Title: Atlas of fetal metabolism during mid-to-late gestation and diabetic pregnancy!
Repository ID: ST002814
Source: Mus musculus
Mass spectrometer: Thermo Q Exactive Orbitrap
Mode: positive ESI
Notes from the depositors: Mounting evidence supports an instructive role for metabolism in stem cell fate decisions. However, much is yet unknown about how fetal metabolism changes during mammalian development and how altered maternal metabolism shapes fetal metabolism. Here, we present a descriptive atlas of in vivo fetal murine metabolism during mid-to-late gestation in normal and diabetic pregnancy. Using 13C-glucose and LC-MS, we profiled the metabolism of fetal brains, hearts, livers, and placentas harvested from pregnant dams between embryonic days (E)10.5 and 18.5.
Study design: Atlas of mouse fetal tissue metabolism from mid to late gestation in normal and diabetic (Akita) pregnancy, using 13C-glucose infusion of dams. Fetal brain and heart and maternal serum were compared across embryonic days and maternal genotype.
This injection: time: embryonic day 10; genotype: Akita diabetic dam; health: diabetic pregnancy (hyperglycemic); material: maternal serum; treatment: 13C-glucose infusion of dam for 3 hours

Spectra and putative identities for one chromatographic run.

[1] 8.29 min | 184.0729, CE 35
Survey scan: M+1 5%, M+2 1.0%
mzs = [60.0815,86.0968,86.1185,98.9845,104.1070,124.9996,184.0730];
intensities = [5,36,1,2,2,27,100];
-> Composition C5H15NO4P+; not identified further. (p = 1.00).
Fragment ions: 184.0730: C5H15NO4P+ (precursor); 124.9996: C2H6O4P+ (loss of C3H9N); 104.1070: C5H14NO+ (loss of HPO3); 98.9845: H4O4P+ (loss of C5H11N); 86.0968: C5H12N+ (loss of H3PO4); 60.0815: C3H10N+ (loss of C2H5O4P)

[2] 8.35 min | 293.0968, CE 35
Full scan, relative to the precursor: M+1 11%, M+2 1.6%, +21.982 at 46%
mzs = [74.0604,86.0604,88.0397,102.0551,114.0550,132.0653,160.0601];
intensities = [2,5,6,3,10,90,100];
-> EDTA, C10H16N2O8, [M+H]+, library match (level 2). SMILES O=C(O)CN(CCN(CC(=O)O)CC(=O)O)CC(=O)O. Class: Organic acids and derivatives / Carboxylic acids and derivatives.
Fragment ions: 160.0601: C6H10NO4+ from *CCN(CC(=O)O)CC(=O)O; 132.0653: C5H10NO3+ (loss of C5H7NO5); 114.0550: C5H8NO2+ (loss of C5H9NO6); 102.0551: C4H8NO2+ (loss of C6H9NO6); 88.0397: C3H6NO2+; 86.0604: C4H8NO+; 74.0604: C3H8NO+

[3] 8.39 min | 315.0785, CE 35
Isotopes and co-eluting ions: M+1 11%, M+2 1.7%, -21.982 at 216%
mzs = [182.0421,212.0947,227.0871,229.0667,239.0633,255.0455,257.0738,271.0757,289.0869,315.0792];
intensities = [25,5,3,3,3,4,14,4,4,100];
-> Tentative: EDTA (C10H16N2O8, [M+Na]+), O=C(O)CN(CCN(CC(=O)O)CC(=O)O)CC(=O)O, or a close isomer.
Fragment ions: 315.0792: C10H16N2NaO8+ (precursor); 257.0738: C8H14N2NaO6+ (loss of C2H2O2); 239.0633: C8H12N2NaO5+ (loss of C2H4O3); 182.0421: C6H9NNaO4+ (loss of C4H7NO4)

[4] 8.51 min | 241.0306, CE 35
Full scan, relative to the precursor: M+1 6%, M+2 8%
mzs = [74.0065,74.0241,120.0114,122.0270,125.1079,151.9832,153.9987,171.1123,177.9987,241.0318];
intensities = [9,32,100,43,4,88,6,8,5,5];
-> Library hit: Cystine; C6H12N2O4S2; [M+H]+; NC(CSSCC(N)C(=O)O)C(=O)O. No standard was run, so an isomer is possible. Belongs to Organic acids and derivatives > Carboxylic acids and derivatives.
Fragment ions: 241.0318: C6H13N2O4S2+ (precursor); 177.9987: C5H8NO2S2+ (loss of CH5NO2); 153.9987: C3H8NO2S2+ (loss of C3H5NO2); 151.9832: C3H6NO2S2+ (loss of C3H7NO2); 122.0270: C3H8NO2S+ (loss of C3H5NO2S); 120.0114: C3H6NO2S+ (loss of C3H7NO2S); 74.0241: C2H4NO2+ (loss of C4H9NO2S2); 74.0065: C2H4NS+ (loss of C4H9NO4S)

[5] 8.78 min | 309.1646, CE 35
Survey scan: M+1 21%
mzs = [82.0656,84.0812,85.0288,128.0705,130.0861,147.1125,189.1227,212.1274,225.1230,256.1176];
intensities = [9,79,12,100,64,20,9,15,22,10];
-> Level 3: C12H24N2O7 | [M+H]+ | fructosyl-lysine or isomer | NC(CCCCNCC(=O)C(O)C(O)C(O)CO)C(=O)O.
Fragment ions: 225.1230: C11H17N2O3+ (loss of CH8O4); 212.1274: C11H18NO3+ (loss of CH7NO4); 147.1125: C6H15N2O2+ (loss of C6H10O5); 130.0861: C6H12NO2+ (loss of C6H13NO5); 128.0705: C6H10NO2+ (loss of C6H15NO5); 85.0288: C4H5O2+; 84.0812: C5H10N+; 82.0656: C5H8N+

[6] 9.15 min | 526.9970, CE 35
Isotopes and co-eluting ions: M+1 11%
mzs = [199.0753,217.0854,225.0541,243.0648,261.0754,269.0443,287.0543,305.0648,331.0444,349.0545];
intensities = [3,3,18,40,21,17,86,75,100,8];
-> Unknown.

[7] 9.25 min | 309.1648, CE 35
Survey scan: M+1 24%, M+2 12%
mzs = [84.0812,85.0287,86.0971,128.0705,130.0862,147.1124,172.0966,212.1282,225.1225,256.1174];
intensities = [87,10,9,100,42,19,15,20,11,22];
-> Formula C12H24N2O7, ion [M+H]+. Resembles fructosyl-lysine (NC(CCCCNCC(=O)C(O)C(O)C(O)CO)C(=O)O) but not peak for peak; possibly an isomer. Class: Organic acids and derivatives > Carboxylic acids and derivatives.
Fragment ions: 225.1225: C11H17N2O3+ (loss of CH8O4); 212.1282: C11H18NO3+ (loss of CH7NO4); 147.1124: C6H15N2O2+ (loss of C6H10O5); 130.0862: C6H12NO2+ (loss of C6H13NO5); 128.0705: C6H10NO2+ (loss of C6H15NO5); 86.0971: C5H12N+; 85.0287: C4H5O2+; 84.0812: C5H10N+

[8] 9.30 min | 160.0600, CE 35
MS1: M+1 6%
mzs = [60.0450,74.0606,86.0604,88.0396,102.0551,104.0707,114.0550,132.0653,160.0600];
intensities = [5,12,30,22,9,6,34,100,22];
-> Composition C6H10NO4+; not identified further. Class: Carboxylic acids and derivatives. (p = 1.00).
Fragment ions: 160.0600: C6H10NO4+ (precursor); 132.0653: C5H10NO3+ (loss of CO); 114.0550: C5H8NO2+ (loss of CH2O2); 104.0707: C4H10NO2+ (loss of C2O2); 102.0551: C4H8NO2+ (loss of C2H2O2); 88.0396: C3H6NO2+ (loss of C3H4O2); 86.0604: C4H8NO+ (loss of C2H2O3); 74.0606: C3H8NO+ (loss of C3H2O3); 60.0450: C2H6NO+ (loss of C4H4O3)

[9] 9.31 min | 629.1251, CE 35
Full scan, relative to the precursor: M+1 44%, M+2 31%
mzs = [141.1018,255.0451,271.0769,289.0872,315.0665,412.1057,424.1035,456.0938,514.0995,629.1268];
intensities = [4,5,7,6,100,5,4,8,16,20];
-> No annotation.

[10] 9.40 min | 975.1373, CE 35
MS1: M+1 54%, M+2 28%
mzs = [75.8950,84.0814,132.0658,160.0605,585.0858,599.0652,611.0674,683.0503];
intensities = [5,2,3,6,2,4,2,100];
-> Unassigned.

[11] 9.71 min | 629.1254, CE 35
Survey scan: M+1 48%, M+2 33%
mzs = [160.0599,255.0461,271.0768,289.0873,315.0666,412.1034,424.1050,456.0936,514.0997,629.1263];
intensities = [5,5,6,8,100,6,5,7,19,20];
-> Unassigned.

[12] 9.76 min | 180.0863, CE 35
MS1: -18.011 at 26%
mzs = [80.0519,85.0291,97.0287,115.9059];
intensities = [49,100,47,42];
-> Composition C6H14NO5+; not identified further. (p = 0.92).
Fragment ions: 97.0287: C5H5O2+ (loss of CH9NO3); 85.0291: C4H5O2+ (loss of C2H9NO3)

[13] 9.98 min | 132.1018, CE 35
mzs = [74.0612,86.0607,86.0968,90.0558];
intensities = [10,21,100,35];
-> Likely formula C6H13NO2 ([M+H]+, ion C6H14NO2+). Class: Carboxylic acids and derivatives. (p = 0.99).
Fragment ions: 90.0558: C3H8NO2+ (loss of C3H6); 86.0968: C5H12N+ (loss of CH2O2); 86.0607: C4H8NO+ (loss of C2H6O); 74.0612: C3H8NO+ (loss of C3H6O)
Candidates for C6H13NO2 [M+H]+, with the chance of each: Leucine, CC(C)CC(N)C(=O)O 28%; Isoleucine, CCC(C)C(N)C(=O)O 6%; something else 66%

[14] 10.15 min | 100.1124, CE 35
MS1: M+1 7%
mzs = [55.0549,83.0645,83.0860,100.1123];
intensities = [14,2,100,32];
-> Composition C6H14N+; not identified further. (p = 1.00).
Fragment ions: 100.1123: C6H14N+ (precursor); 83.0860: C6H11+ (loss of NH3); 55.0549: C4H7+ (loss of C2H7N)

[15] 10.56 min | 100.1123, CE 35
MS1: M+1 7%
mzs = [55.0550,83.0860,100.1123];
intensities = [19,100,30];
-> Composition C6H14N+; not identified further. (p = 1.00).
Fragment ions: 100.1123: C6H14N+ (precursor); 83.0860: C6H11+ (loss of NH3); 55.0550: C4H7+ (loss of C2H7N)

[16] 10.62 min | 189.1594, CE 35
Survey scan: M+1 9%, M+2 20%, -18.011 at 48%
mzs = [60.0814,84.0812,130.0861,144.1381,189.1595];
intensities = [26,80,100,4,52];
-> Composition C9H21N2O2+; not identified further. Class: Carboxylic acids and derivatives. (p = 1.00).
Fragment ions: 189.1595: C9H21N2O2+ (precursor); 144.1381: C8H18NO+ (loss of CH3NO); 130.0861: C6H12NO2+ (loss of C3H9N); 84.0812: C5H10N+ (loss of C4H11NO2); 60.0814: C3H10N+ (loss of C6H11NO2)

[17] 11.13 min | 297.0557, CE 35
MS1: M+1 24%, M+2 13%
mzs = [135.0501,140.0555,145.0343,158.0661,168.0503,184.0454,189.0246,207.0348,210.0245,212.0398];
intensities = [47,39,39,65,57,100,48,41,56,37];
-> No confident match or formula.

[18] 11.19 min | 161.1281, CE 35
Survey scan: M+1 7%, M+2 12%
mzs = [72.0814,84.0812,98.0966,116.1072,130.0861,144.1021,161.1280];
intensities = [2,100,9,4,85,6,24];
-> Level 2: N-Methyllysine | C7H16N2O2 | [M+H]+ | CNCCCCC(N)C(=O)O.
Fragment ions: 161.1280: C7H17N2O2+ (precursor); 144.1021: C7H14NO2+ (loss of NH3); 130.0861: C6H12NO2+ (loss of CH5N); 116.1072: C6H14NO+ (loss of CH3NO); 98.0966: C6H12N+ (loss of CH5NO2); 84.0812: C5H10N+ (loss of C2H7NO2)

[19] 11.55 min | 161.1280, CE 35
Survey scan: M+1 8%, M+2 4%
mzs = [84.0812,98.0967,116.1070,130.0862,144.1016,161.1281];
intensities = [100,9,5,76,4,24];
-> Putatively N-Methyllysine (C7H16N2O2, [M+H]+): CNCCCCC(N)C(=O)O.
Fragment ions: 161.1281: C7H17N2O2+ (precursor); 144.1016: C7H14NO2+ (loss of NH3); 130.0862: C6H12NO2+ (loss of CH5N); 116.1070: C6H14NO+ (loss of CH3NO); 98.0967: C6H12N+ (loss of CH5NO2); 84.0812: C5H10N+ (loss of C2H7NO2)

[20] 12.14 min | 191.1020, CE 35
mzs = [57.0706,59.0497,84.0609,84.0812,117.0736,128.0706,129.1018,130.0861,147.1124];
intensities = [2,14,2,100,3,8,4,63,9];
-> Composition C7H15N2O4+; not identified further. (p = 1.00).
Fragment ions: 147.1124: C6H15N2O2+ (loss of CO2); 130.0861: C6H12NO2+ (loss of CH3NO2); 129.1018: C6H13N2O+ (loss of CH2O3); 128.0706: C6H10NO2+ (loss of CH5NO2); 84.0812: C5H10N+ (loss of C2H5NO4); 59.0497: C3H7O+ (loss of C4H8N2O3)
Candidates for C7H14N2O4 [M+H]+, with the chance of each: 6-amino-2-(carboxyamino)hexanoic acid, NCCCCC(NC(=O)O)C(=O)O 24%; Lysine Nz-Carboxylic Acid, NC(CCCCNC(=O)O)C(=O)O 13%; something else 63%

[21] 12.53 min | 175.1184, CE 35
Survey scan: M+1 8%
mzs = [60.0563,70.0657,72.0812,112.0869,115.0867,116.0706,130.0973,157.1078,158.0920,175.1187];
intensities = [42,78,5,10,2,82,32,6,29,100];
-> Neutral formula C6H14N4O2 ([M+H]+); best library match Arginine, SMILES N=C(N)NCCCC(N)C(=O)O. Class: Organic acids and derivatives > Carboxylic acids and derivatives.
Fragment ions: 175.1187: C6H15N4O2+ (precursor); 158.0920: C6H12N3O2+ (loss of NH3); 157.1078: C6H13N4O+ (loss of H2O); 130.0973: C5H12N3O+ (loss of CH3NO); 116.0706: C5H10NO2+ from *CCCC(N)C(=O)O; 115.0867: C5H11N2O+ (loss of CH4N2O); 112.0869: C5H10N3+ (loss of CH5NO2); 72.0812: C4H10N+ (loss of C2H5N3O2); 70.0657: C4H8N+ (loss of C2H7N3O2)

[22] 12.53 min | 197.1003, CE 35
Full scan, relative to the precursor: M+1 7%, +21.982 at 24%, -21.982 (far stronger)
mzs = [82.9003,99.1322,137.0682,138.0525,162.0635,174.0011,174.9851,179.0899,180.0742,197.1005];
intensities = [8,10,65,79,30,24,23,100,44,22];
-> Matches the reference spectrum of Arginine. Formula C6H14N4O2, ion [M+Na]+, structure N=C(N)NCCCC(N)C(=O)O. Class: Organic acids and derivatives > Carboxylic acids and derivatives.
Fragment ions: 197.1005: C6H14N4NaO2+ (precursor); 180.0742: C6H11N3NaO2+ (loss of NH3); 179.0899: C6H12N4NaO+ (loss of H2O); 138.0525: C5H9NNaO2+ (loss of CH5N3); 137.0682: C5H10N2NaO+ (loss of CH4N2O)

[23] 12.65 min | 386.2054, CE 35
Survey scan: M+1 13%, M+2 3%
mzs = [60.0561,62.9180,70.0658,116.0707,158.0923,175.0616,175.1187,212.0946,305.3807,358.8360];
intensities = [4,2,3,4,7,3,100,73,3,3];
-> Unknown.

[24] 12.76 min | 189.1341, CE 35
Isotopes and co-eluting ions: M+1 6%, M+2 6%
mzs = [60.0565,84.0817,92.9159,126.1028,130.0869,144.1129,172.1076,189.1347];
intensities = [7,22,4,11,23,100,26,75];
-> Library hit: Homoarginine; C7H16N4O2; [M+H]+; N=C(N)NCCCCC(N)C(=O)O. Belongs to Organic acids and derivatives / Carboxylic acids and derivatives.
Fragment ions: 189.1347: C7H17N4O2+ (precursor); 172.1076: C7H14N3O2+ (loss of NH3); 144.1129: C6H14N3O+ (loss of CH3NO); 130.0869: C6H12NO2+ from *CCCCC(N)C(=O)O; 126.1028: C6H12N3+ (loss of CH5NO2); 84.0817: C5H10N+ (loss of C2H7N3O2)

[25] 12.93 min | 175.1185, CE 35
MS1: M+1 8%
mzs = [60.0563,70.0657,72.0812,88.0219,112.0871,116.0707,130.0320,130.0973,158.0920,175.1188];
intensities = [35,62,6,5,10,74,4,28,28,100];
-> [M+H]+, C6H14N4O2, N=C(N)NCCCC(N)C(=O)O, Arginine [level 2]. Compound class: Organic acids and derivatives / Carboxylic acids and derivatives.
Fragment ions: 175.1188: C6H15N4O2+ (precursor); 158.0920: C6H12N3O2+ (loss of NH3); 130.0973: C5H12N3O+ (loss of CH3NO); 116.0707: C5H10NO2+ from *CCCC(N)C(=O)O; 112.0871: C5H10N3+ (loss of CH5NO2); 72.0812: C4H10N+ (loss of C2H5N3O2); 70.0657: C4H8N+ (loss of C2H7N3O2)

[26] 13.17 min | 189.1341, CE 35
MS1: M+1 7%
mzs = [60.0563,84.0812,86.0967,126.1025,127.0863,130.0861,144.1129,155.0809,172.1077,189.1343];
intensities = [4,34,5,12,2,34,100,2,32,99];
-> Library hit: Homoarginine; C7H16N4O2; [M+H]+; N=C(N)NCCCCC(N)C(=O)O. No standard was run, so an isomer is possible.
Fragment ions: 189.1343: C7H17N4O2+ (precursor); 172.1077: C7H14N3O2+ (loss of NH3); 144.1129: C6H14N3O+ (loss of CH3NO); 130.0861: C6H12NO2+ from *CCCCC(N)C(=O)O; 127.0863: C6H11N2O+ (loss of CH6N2O); 126.1025: C6H12N3+ (loss of CH5NO2); 86.0967: C5H12N+ (loss of C2H5N3O2); 84.0812: C5H10N+ (loss of C2H7N3O2)

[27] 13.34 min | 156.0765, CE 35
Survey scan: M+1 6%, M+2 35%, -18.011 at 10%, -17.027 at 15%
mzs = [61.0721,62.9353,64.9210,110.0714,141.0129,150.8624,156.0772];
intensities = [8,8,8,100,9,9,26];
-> Likely formula C6H9N3O2 ([M+H]+, ion C6H10N3O2+). (p = 0.95).
Fragment ions: 156.0772: C6H10N3O2+ (precursor); 110.0714: C5H8N3+ (loss of CH2O2)
Candidates for C6H9N3O2 [M+H]+, with the chance of each: histidine, NC(Cc1c[nH]cn1)C(=O)O 46%; Cc1ncc(N)n1CC(=O)O (in silico) 4%; something else 50%

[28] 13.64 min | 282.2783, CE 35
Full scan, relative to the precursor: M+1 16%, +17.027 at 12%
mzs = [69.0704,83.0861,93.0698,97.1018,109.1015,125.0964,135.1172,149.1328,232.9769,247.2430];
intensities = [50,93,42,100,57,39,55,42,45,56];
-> Composition C18H36NO+; not identified further. Class: Fatty Acyls. (p = 0.99).
Fragment ions: 247.2430: C18H31+ (loss of H2O + NH3); 149.1328: C11H17+ (loss of C7H19NO); 135.1172: C10H15+ (loss of C8H21NO); 125.0964: C8H13O+ (loss of C10H23N); 109.1015: C8H13+ (loss of C10H23NO); 97.1018: C7H13+ (loss of C11H23NO); 93.0698: C7H9+ (loss of C11H27NO); 83.0861: C6H11+ (loss of C12H25NO); 69.0704: C5H9+

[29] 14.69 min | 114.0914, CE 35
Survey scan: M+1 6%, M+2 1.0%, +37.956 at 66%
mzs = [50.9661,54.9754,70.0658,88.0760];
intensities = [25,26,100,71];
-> Composition C6H12NO+; not identified further. (p = 0.92).
Fragment ions: 88.0760: C4H10NO+ (loss of C2H2); 70.0658: C4H8N+ (loss of C2H4O)
Candidates for C6H11NO [M+H]+, with the chance of each: 2,4,5-trimethyl-2,5-dihydro-1,3-oxazole, CC1=NC(C)OC1C 14%; something else 86%

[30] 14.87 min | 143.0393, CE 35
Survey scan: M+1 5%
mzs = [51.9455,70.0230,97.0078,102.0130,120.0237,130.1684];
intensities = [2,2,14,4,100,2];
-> Unknown.

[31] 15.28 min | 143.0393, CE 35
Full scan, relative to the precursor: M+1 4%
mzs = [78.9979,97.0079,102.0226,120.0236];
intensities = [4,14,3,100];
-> No confident match or formula.

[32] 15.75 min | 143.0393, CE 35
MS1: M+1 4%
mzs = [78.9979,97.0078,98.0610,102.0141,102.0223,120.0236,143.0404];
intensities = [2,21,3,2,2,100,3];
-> No confident match or formula.

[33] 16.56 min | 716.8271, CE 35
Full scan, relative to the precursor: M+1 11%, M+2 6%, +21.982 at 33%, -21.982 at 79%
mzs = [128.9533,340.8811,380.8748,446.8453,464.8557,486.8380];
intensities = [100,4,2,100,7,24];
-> No annotation.

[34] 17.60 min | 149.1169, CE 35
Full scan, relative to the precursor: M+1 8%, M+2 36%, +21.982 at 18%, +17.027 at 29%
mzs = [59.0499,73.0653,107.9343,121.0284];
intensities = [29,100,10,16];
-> Likely formula C7H16O3 ([M+H]+, ion C7H17O3+). Class: Organooxygen compounds. (p = 0.98).
Fragment ions: 73.0653: C4H9O+ (loss of C3H8O2); 59.0499: C3H7O+ (loss of C4H10O2)
Candidates for C7H16O3 [M+H]+, with the chance of each: 1-(1-methoxypropan-2-yloxy)propan-2-ol, COCC(C)OCC(C)O 21%; 2-(2-methoxypropoxy)propan-1-ol, COC(C)COC(C)CO 3%; something else 76%

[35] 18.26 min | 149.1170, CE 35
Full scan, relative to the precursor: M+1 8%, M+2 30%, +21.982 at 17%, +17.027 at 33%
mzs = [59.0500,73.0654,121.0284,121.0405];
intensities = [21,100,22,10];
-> Likely formula C7H16O3 ([M+H]+, ion C7H17O3+). (p = 0.98).
Fragment ions: 73.0654: C4H9O+ (loss of C3H8O2); 59.0500: C3H7O+ (loss of C4H10O2)
Candidates for C7H16O3 [M+H]+, with the chance of each: 1-(1-methoxypropan-2-yloxy)propan-2-ol, COCC(C)OCC(C)O 21%; 2-(2-methoxypropoxy)propan-1-ol, COC(C)COC(C)CO 3%; something else 76%

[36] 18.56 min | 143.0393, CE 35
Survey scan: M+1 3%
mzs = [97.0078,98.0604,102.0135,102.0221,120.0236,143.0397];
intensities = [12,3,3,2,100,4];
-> No confident match or formula.

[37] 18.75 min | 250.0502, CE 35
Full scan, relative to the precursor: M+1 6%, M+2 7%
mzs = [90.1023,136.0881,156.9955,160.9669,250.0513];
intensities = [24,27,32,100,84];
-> Composition C7H17KNO4S+; not identified further. This ion alone may not settle the call. (p = 0.95).
Fragment ions: 250.0513: C7H17KNO4S+ (precursor); 160.9669: C3H6KO3S+ (loss of C4H11NO)

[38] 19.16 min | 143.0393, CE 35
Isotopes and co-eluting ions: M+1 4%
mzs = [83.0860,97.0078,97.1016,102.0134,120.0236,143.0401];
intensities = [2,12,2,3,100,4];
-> Not annotated.
